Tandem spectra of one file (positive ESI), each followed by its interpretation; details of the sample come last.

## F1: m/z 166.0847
{77.037, 0.07} | {79.052, 0.04} C6H7+ (piece *c1ccccc1) | {84.958, 0.11} | {91.053, 0.06} C7H7+ benzyl/tropylium | {93.068, 0.06} C7H9+ (piece *Cc1ccccc1) |
{95.047, 0.05} C6H7O+ loss of C3H5NO | {103.052, 0.81} C8H7+ loss of CH5NO2 | {104.055, 0.06} | {105.043, 0.05} | {120.078, 1.00} C8H10N+ phenylalanine immonium |
{121.082, 0.10}
-> [M+H]+, C9H11NO2, NC(Cc1ccccc1)C(=O)O, Phenylalanine [level 2]. Retention time: 30 s.

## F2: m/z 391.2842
{133.099, 0.09} C10H13+ | {145.099, 0.54} C11H13+ | {147.115, 0.15} C11H15+ | {149.130, 0.18} C11H17+ | {159.114, 0.14} C12H15+ |
{161.130, 0.11} C12H17+ | {199.146, 0.22} C15H19+ | {201.162, 0.16} C15H21+ | {213.162, 0.15} C16H21+ | {215.177, 0.17} C16H23+ |
{227.177, 0.11} C17H23+ | {245.152, 0.08} C16H21O2+ | {309.256, 1.00} C23H33+ loss of CH6O4 | {310.259, 0.22} | {319.239, 0.08} C24H31+ loss of H8O4 |
{337.251, 0.23} C24H33O+ loss of 3 H2O | {355.261, 0.50} C24H35O2+ loss of 2 H2O | {356.266, 0.10}
-> Level 2: 12-Ketolithocholic acid | C24H38O4 | [M+H]+ | CC(CCC(=O)O)C1CCC2C3CCC4CC(O)CCC4(C)C3CC(=O)C12C. Retention time: 338 s.

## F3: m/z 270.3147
{85.101, 0.01} C6H13+ | {102.126, 0.03} C6H16N+ | {131.001, 0.01} | {184.203, 0.04} C12H26N+ loss of C6H14 | {186.219, 0.28} C12H28N+ loss of C6H12 |
{187.222, 0.04} | {270.314, 1.00} precursor
-> Ion formula C18H40N+; adduct and structure open. Class: Organonitrogen compounds. Retention time: 366 s.

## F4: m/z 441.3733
{95.083, 0.87} C7H11+ | {107.084, 0.55} C8H11+ | {109.099, 0.51} C8H13+ | {121.099, 0.60} C9H13+ | {133.099, 0.62} C10H13+ |
{135.115, 0.84} C10H15+ | {147.115, 0.64} C11H15+ | {149.130, 0.58} C11H17+ | {159.114, 0.43} C12H15+ | {161.130, 0.85} C12H17+ |
{163.146, 1.00} C12H19+ | {175.146, 0.77} C13H19+ | {189.162, 0.46} C14H21+ | {201.162, 0.56} C15H21+ | {203.177, 0.90} C15H23+ |
{215.176, 0.63} C16H23+ | {229.193, 0.80} C17H25+ | {423.361, 0.61}
-> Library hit: Soyaspongenol C; C30H48O2; [M+H]+; CC1(C)C=CC2(C)CCC3(C)C(=CCC4C5(C)CCC(O)C(C)(CO)C5CCC43C)C2C1. Retention time: 436 s.

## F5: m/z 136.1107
{64.925, 0.06} | {106.062, 0.09} | {109.007, 0.11} | {120.080, 0.33} C8H10N+ loss of CH4 | {121.087, 1.00} |
{136.110, 0.47} precursor
-> Ion formula C9H14N+; adduct and structure open. Retention time: 725 s.

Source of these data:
Species: Mus musculus
Acquired on: maXis
Study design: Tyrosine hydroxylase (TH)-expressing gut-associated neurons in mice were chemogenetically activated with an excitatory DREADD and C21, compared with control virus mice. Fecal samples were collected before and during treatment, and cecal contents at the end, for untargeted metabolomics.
Material: feces
Genotype: TH-Cre
Time: day 5 of C21
Treatment: activating DREADD virus with C21
Keywords: mouse, enteric nervous system
Accession: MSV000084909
